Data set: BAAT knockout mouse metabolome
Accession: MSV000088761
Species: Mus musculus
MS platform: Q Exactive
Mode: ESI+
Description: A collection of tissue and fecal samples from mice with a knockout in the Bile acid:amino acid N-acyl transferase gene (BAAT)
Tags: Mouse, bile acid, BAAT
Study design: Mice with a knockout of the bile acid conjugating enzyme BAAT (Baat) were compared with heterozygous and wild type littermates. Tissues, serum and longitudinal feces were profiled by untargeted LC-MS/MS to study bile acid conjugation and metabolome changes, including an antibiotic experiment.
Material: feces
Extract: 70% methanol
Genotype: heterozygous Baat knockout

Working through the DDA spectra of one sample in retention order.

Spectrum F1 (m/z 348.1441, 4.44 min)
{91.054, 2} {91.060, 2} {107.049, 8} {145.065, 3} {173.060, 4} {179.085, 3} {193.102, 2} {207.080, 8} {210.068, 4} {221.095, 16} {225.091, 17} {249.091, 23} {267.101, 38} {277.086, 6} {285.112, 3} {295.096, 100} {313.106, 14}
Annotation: The ion is C18H22NO6+. (p = 0.99).
Peaks:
- m/z 313.106 C18H17O5+
- m/z 295.096 C18H15O4+
- m/z 277.086 C18H13O3+
- m/z 267.101 C17H15O3+
- m/z 249.091 C17H13O2+
- m/z 225.091 C15H13O2+
- m/z 221.095 C16H13O+
- m/z 207.080 C15H11O+
- m/z 107.049 C7H7O+

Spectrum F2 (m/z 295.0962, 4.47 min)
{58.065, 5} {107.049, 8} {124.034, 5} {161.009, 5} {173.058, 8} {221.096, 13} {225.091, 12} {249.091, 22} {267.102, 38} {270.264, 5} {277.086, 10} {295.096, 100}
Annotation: The ion is C18H15O4+. (p = 1.00).
Peaks:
- m/z 295.096 C18H15O4+ precursor
- m/z 277.086 C18H13O3+
- m/z 267.102 C17H15O3+
- m/z 249.091 C17H13O2+
- m/z 225.091 C15H13O2+
- m/z 221.096 C16H13O+
- m/z 107.049 C7H7O+

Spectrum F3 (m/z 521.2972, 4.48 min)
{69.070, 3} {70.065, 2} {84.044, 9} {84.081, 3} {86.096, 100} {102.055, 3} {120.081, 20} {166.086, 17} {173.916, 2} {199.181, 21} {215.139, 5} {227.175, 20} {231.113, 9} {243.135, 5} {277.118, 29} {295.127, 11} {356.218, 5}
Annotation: C26H41N4O7+; most likely C26H40N4O7 as [M+H]+. No structure assigned. (p = 1.00).
Candidates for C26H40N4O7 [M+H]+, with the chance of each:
- 0.11 CCC(C)C(N)C(=O)NC(C(=O)NC(CCC(=O)O)C(=O)NC(Cc1ccccc1)C(=O)O)C(C)CC (in silico)
- 0.04 CCC(C)C(N)C(=O)NC(CC(C)C)C(=O)NC(CCC(=O)O)C(=O)NC(Cc1ccccc1)C(=O)O (in silico)
- 0.04 CCC(C)C(NC(=O)C(N)CC(C)C)C(=O)NC(CCC(=O)O)C(=O)NC(Cc1ccccc1)C(=O)O (in silico)
- 0.81 none of these
Peaks:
- m/z 356.218 C17H30N3O5+
- m/z 277.118 C14H17N2O4+
- m/z 243.135 C11H19N2O4+
- m/z 231.113 C13H15N2O2+
- m/z 227.175 C12H23N2O2+
- m/z 215.139 C10H19N2O3+
- m/z 199.181 C11H23N2O+
- m/z 166.086 C9H12NO2+
- m/z 120.081 C8H10N+
- m/z 86.096 C5H12N+
- m/z 84.044 C4H6NO+

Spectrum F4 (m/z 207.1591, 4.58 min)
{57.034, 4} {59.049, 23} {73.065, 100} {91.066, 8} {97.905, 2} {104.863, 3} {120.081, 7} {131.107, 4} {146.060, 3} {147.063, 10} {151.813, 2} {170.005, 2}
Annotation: C10H23O4+; most likely C10H22O4 as [M+H]+. No structure assigned. (p = 0.97).
Candidates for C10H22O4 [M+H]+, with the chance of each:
- 0.41 COCC(C)OCC(C)OCC(C)O
- 0.08 2-[2-(2-methoxypropoxy)propoxy]propan-1-ol, COC(C)COC(C)COC(C)CO
- 0.05 3-[3-(3-methoxypropoxy)propoxy]propan-1-ol, COCCCOCCCOCCCO
- 0.46 none of these
Peaks:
- m/z 131.107 C7H15O2+
- m/z 73.065 C4H9O+
- m/z 59.049 C3H7O+
- m/z 57.034 C3H5O+

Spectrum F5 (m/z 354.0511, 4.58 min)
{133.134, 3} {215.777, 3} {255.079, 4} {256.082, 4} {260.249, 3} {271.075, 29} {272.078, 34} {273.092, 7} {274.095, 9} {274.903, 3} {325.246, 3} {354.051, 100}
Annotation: Unassigned.

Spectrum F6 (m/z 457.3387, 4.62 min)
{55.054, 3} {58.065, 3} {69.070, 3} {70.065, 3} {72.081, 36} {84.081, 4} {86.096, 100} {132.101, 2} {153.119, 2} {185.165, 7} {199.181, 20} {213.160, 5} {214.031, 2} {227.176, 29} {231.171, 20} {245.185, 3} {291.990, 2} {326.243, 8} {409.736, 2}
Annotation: C23H45N4O5+; most likely C23H44N4O5 as [M+H]+. No structure assigned. (p = 0.99).
Peaks:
- m/z 326.243 C17H32N3O3+
- m/z 231.171 C11H23N2O3+
- m/z 227.176 C12H23N2O2+
- m/z 213.160 C11H21N2O2+
- m/z 199.181 C11H23N2O+
- m/z 185.165 C10H21N2O+
- m/z 86.096 C5H12N+
- m/z 84.081 C5H10N+
- m/z 72.081 C4H10N+

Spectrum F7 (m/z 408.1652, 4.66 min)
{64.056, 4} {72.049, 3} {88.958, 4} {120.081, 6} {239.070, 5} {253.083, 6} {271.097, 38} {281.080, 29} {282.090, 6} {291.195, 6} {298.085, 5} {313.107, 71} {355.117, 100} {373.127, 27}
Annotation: C20H26NO8+; most likely C20H22O8 as [M+NH4]+. No structure assigned. (p = 0.98).
Candidates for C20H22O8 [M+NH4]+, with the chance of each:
- 0.19 COc1cc(CCC(=O)O)cc(-c2cc(CCC(=O)O)cc(OC)c2O)c1O
- 0.81 none of these
Peaks:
- m/z 373.127 C20H21O7+
- m/z 355.117 C20H19O6+
- m/z 313.107 C18H17O5+
- m/z 281.080 C17H13O4+
- m/z 271.097 C16H15O4+

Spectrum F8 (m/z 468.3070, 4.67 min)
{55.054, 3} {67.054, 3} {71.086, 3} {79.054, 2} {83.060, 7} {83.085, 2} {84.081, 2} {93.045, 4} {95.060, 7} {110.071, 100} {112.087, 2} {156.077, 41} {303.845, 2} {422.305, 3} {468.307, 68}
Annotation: C24H42N3O6+; most likely C24H41N3O6 as [M+H]+. No structure assigned. (p = 0.94).
Peaks:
- m/z 468.307 C24H42N3O6+ precursor
- m/z 156.077 C6H10N3O2+
- m/z 110.071 C5H8N3+
- m/z 95.060 C5H7N2+
- m/z 93.045 C5H5N2+
- m/z 83.060 C4H7N2+

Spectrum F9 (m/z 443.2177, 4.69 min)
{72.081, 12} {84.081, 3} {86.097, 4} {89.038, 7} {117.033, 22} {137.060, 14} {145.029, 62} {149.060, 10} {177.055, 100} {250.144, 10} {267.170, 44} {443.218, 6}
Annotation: The ion is C24H31N2O6+. (p = 1.00).
Peaks:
- m/z 443.218 C24H31N2O6+ precursor
- m/z 267.170 C14H23N2O3+
- m/z 250.144 C14H20NO3+
- m/z 177.055 C10H9O3+
- m/z 149.060 C9H9O2+
- m/z 145.029 C9H5O2+
- m/z 137.060 C8H9O2+
- m/z 117.033 C8H5O+
- m/z 89.038 C7H5+
- m/z 86.097 C5H12N+
- m/z 72.081 C4H10N+

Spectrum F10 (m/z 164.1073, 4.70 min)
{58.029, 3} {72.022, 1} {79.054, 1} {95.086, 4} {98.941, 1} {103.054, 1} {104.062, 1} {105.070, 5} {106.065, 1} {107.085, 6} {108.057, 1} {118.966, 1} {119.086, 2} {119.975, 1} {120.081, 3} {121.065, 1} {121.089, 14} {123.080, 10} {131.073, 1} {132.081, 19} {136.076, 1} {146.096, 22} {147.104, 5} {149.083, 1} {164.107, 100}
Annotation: The ion is C10H14NO+. (p = 1.00).
Peaks:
- m/z 164.107 C10H14NO+ precursor
- m/z 147.104 C10H13N+•
- m/z 146.096 C10H12N+
- m/z 136.076 C8H10NO+
- m/z 132.081 C9H10N+
- m/z 123.080 C8H11O+
- m/z 121.089 C8H11N+•
- m/z 121.065 C8H9O+
- m/z 120.081 C8H10N+
- m/z 119.086 C9H11+
- m/z 107.085 C8H11+
- m/z 106.065 C7H8N+
- m/z 105.070 C8H9+
- m/z 103.054 C8H7+
- m/z 95.086 C7H11+
- m/z 79.054 C6H7+
- m/z 58.029 C2H4NO+

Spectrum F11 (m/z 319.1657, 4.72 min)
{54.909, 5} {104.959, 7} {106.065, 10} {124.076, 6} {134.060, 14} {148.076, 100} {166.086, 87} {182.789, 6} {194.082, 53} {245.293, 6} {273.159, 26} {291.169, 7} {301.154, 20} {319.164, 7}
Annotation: C17H23N2O4+; most likely C17H22N2O4 as [M+H]+. No structure assigned. (p = 0.93).
Peaks:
- m/z 319.164 C17H23N2O4+ precursor
- m/z 301.154 C17H21N2O3+
- m/z 273.159 C16H21N2O2+
- m/z 194.082 C10H12NO3+
- m/z 166.086 C9H12NO2+
- m/z 148.076 C9H10NO+
- m/z 134.060 C8H8NO+
- m/z 124.076 C7H10NO+
- m/z 106.065 C7H8N+

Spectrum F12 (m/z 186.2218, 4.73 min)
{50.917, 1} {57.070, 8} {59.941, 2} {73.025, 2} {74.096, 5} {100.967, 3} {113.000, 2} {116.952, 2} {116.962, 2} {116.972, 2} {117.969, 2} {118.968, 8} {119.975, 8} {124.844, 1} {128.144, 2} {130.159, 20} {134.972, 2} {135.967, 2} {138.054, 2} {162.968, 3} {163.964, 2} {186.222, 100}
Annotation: The ion is C12H28N+. (p = 1.00).
Peaks:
- m/z 186.222 C12H28N+ precursor
- m/z 130.159 C8H20N+
- m/z 128.144 C8H18N+
- m/z 74.096 C4H12N+
- m/z 57.070 C4H9+

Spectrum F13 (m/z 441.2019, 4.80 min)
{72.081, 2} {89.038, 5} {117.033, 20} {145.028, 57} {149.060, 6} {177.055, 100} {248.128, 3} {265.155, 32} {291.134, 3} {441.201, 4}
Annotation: Level 3: C24H28N2O6 | [M+H]+ | Diferuloyl putrescine or isomer | COc1cc(C=CC(=O)NCCCCNC(=O)C=Cc2ccc(O)c(OC)c2)ccc1O.
Peaks:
- m/z 441.201 C24H29N2O6+ precursor
- m/z 291.134 C15H19N2O4+
- m/z 265.155 C14H21N2O3+
- m/z 248.128 C14H18NO3+
- m/z 177.055 C10H9O3+
- m/z 149.060 C9H9O2+
- m/z 145.028 C9H5O2+
- m/z 117.033 C8H5O+

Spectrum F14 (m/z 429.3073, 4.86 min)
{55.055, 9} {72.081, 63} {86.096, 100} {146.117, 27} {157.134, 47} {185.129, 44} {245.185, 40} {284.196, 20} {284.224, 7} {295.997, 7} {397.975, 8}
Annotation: C21H41N4O5+; most likely C21H40N4O5 as [M+H]+. No structure assigned. (p = 0.99).
Peaks:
- m/z 245.185 C12H25N2O3+
- m/z 185.129 C9H17N2O2+
- m/z 157.134 C8H17N2O+
- m/z 146.117 C7H16NO2+
- m/z 86.096 C5H12N+
- m/z 72.081 C4H10N+
- m/z 55.055 C4H7+

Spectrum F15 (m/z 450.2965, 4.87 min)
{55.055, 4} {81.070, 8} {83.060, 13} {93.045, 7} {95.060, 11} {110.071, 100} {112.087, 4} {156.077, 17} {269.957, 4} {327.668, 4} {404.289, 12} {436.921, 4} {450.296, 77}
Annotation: C24H40N3O5+; most likely C24H39N3O5 as [M+H]+. No structure assigned. (p = 0.78).
Peaks:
- m/z 450.296 C24H40N3O5+ precursor
- m/z 156.077 C6H10N3O2+
- m/z 112.087 C5H10N3+
- m/z 110.071 C5H8N3+
- m/z 95.060 C5H7N2+
- m/z 93.045 C5H5N2+
- m/z 83.060 C4H7N2+
- m/z 81.070 C6H9+

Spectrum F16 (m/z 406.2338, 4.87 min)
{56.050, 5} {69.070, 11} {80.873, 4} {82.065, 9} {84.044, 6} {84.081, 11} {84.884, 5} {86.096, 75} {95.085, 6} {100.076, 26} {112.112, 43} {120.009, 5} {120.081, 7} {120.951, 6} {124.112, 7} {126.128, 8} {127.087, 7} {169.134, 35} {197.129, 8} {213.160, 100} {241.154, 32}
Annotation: C21H32N3O5+; most likely C21H31N3O5 as [M+H]+. No structure assigned. (p = 0.96).
Peaks:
- m/z 241.154 C12H21N2O3+
- m/z 213.160 C11H21N2O2+
- m/z 197.129 C10H17N2O2+
- m/z 169.134 C9H17N2O+
- m/z 127.087 C6H11N2O+
- m/z 126.128 C8H16N+
- m/z 124.112 C8H14N+
- m/z 120.081 C8H10N+
- m/z 112.112 C7H14N+
- m/z 100.076 C5H10NO+
- m/z 95.085 C7H11+
- m/z 86.096 C5H12N+
- m/z 84.081 C5H10N+
- m/z 84.044 C4H6NO+
- m/z 82.065 C5H8N+
- m/z 69.070 C5H9+
- m/z 56.050 C3H6N+

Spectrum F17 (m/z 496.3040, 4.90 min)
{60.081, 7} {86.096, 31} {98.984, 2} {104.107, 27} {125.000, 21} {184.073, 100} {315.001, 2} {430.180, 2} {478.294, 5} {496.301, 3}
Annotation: [M+H]+ of PC 15:0, C23H46NO8P. (p = 0.95).
Peaks:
- m/z 496.301 C23H47NO8P+ precursor
- m/z 184.073 C5H15NO4P+
- m/z 125.000 C2H6O4P+
- m/z 104.107 C5H14NO+
- m/z 86.096 C5H12N+
- m/z 60.081 C3H10N+

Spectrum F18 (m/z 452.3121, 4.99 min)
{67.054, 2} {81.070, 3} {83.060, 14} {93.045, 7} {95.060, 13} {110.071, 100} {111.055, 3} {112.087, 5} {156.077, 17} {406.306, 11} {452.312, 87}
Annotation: C24H42N3O5+; most likely C24H41N3O5 as [M+H]+. No structure assigned. Likely class: Carboxylic acids and derivatives. (p = 0.93).
Candidates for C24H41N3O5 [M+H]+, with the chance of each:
- 0.09 O=C(O)CCCCCCCCCCCCCCCCC(=O)NC(Cc1cnc[nH]1)C(=O)O (in silico)
- 0.05 O=C(CCCCCCCC1OC1CCCCCCCCO)NC(Cc1cnc[nH]1)C(=O)O (in silico)
- 0.86 none of these
Peaks:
- m/z 452.312 C24H42N3O5+ precursor
- m/z 406.306 C23H40N3O3+
- m/z 156.077 C6H10N3O2+
- m/z 112.087 C5H10N3+
- m/z 110.071 C5H8N3+
- m/z 95.060 C5H7N2+
- m/z 93.045 C5H5N2+
- m/z 83.060 C4H7N2+

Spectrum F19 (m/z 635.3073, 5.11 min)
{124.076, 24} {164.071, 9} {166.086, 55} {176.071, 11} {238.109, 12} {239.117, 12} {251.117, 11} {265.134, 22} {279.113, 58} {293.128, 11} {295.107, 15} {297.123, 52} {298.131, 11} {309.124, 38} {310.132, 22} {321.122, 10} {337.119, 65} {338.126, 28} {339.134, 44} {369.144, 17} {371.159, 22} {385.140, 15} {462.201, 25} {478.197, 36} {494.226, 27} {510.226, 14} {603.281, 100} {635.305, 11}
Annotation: C34H43N4O8+; most likely C34H42N4O8 as [M+H]+. No structure assigned. (p = 0.94).
Candidates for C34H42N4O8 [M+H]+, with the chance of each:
- 0.07 CCC1=C(C)C(=O)NC1Cc1[nH]c2c(c1C)C(=O)C(C(=O)OC)C2c1[nH]c(CC2NC(=O)C(CCO)=C2C)c(C)c1CCC(=O)O (in silico)
- 0.03 C=CC1=C(C)C(Cc2[nH]c(C3c4[nH]c(CC5NC(=O)C(C)C5CCO)c(C)c4C(=O)C3C(=O)OC)c(CCC(=O)O)c2C)NC1=O (in silico)
- 0.90 none of these
Peaks:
- m/z 635.305 C34H43N4O8+ precursor
- m/z 603.281 C33H39N4O7+
- m/z 510.226 C29H34O8+•
- m/z 478.197 C26H28N3O6+
- m/z 462.201 C26H28N3O5+
- m/z 385.140 C20H21N2O6+
- m/z 371.159 C20H23N2O5+
- m/z 369.144 C20H21N2O5+
- m/z 339.134 C19H19N2O4+
- m/z 338.126 C19H18N2O4+•
- m/z 337.119 C19H17N2O4+
- m/z 321.122 C16H19NO6+•
- m/z 310.132 C18H18N2O3+•
- m/z 309.124 C18H17N2O3+
- m/z 298.131 C17H18N2O3+•
- m/z 297.123 C17H17N2O3+
- m/z 295.107 C17H15N2O3+
- m/z 293.128 C18H17N2O2+
- m/z 279.113 C17H15N2O2+
- m/z 265.134 C17H17N2O+
- m/z 239.117 C15H15N2O+
- m/z 238.109 C15H14N2O+•
- m/z 176.071 C10H10NO2+
- m/z 166.086 C9H12NO2+
- m/z 164.071 C9H10NO2+
- m/z 124.076 C7H10NO+

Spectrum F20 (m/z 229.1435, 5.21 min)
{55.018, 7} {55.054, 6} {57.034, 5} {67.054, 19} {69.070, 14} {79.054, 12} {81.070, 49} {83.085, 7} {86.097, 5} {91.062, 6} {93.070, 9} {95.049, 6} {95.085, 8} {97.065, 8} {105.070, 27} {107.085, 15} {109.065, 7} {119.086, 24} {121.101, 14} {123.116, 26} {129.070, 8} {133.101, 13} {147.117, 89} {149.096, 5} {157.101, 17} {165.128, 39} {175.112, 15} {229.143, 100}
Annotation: [M+H]+ of FA 12:2;O2, C12H20O4; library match, given at the level the spectrum supports.
Peaks:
- m/z 229.143 C12H21O4+ precursor
- m/z 175.112 C12H15O+
- m/z 165.128 C11H17O+
- m/z 157.101 C12H13+
- m/z 147.117 C11H15+
- m/z 133.101 C10H13+
- m/z 129.070 C10H9+
- m/z 123.116 C9H15+
- m/z 121.101 C9H13+
- m/z 119.086 C9H11+
- m/z 109.065 C7H9O+
- m/z 107.085 C8H11+
- m/z 105.070 C8H9+
- m/z 97.065 C6H9O+
- m/z 95.085 C7H11+
- m/z 95.049 C6H7O+
- m/z 93.070 C7H9+
- m/z 83.085 C6H11+
- m/z 81.070 C6H9+
- m/z 79.054 C6H7+
- m/z 69.070 C5H9+
- m/z 67.054 C5H7+
- m/z 57.034 C3H5O+
- m/z 55.054 C4H7+
- m/z 55.018 C3H3O+

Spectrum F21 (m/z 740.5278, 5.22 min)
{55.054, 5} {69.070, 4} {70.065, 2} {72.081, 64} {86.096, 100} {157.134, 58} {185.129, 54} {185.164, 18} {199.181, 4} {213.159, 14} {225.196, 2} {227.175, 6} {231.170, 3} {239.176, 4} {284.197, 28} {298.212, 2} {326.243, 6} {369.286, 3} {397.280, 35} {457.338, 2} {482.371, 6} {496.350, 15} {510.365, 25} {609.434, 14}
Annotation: C37H70N7O8+; most likely C37H69N7O8 as [M+H]+. No structure assigned. (p = 0.97).
Peaks:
- m/z 609.434 C31H57N6O6+
- m/z 510.365 C26H48N5O5+
- m/z 496.350 C25H46N5O5+
- m/z 482.371 C25H48N5O4+
- m/z 284.197 C14H26N3O3+
- m/z 239.176 C13H23N2O2+
- m/z 227.175 C12H23N2O2+
- m/z 213.159 C11H21N2O2+
- m/z 185.164 C10H21N2O+
- m/z 185.129 C9H17N2O2+
- m/z 157.134 C8H17N2O+
- m/z 86.096 C5H12N+
- m/z 72.081 C4H10N+
- m/z 69.070 C5H9+
- m/z 55.054 C4H7+

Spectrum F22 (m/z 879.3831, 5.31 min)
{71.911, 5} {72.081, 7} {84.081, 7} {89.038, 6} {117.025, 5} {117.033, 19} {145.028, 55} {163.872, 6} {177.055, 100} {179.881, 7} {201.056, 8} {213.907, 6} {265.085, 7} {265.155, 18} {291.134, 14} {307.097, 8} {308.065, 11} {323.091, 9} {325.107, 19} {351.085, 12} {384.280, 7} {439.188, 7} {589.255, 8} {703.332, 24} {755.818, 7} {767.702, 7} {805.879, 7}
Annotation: C48H55N4O12+; most likely C48H54N4O12 as [M+H]+. No structure assigned. (p = 0.93).
Candidates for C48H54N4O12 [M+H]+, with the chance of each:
- 0.14 COc1cc(C=CC(=O)NCCCCNC(=O)C=Cc2cc(OC)c3c(c2)C(C(=O)NCCCCNC(=O)C=Cc2ccc(O)c(OC)c2)C(c2ccc(O)c(OC)c2)O3)ccc1O (in silico)
- 0.86 none of these
Peaks:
- m/z 703.332 C38H47N4O9+
- m/z 589.255 C33H37N2O8+
- m/z 351.085 C18H13N3O5+•
- m/z 325.107 C19H17O5+
- m/z 323.091 C19H15O5+
- m/z 307.097 C19H15O4+
- m/z 291.134 C15H19N2O4+
- m/z 265.155 C14H21N2O3+
- m/z 177.055 C10H9O3+
- m/z 145.028 C9H5O2+
- m/z 117.033 C8H5O+
- m/z 89.038 C7H5+
- m/z 84.081 C5H10N+
- m/z 72.081 C4H10N+
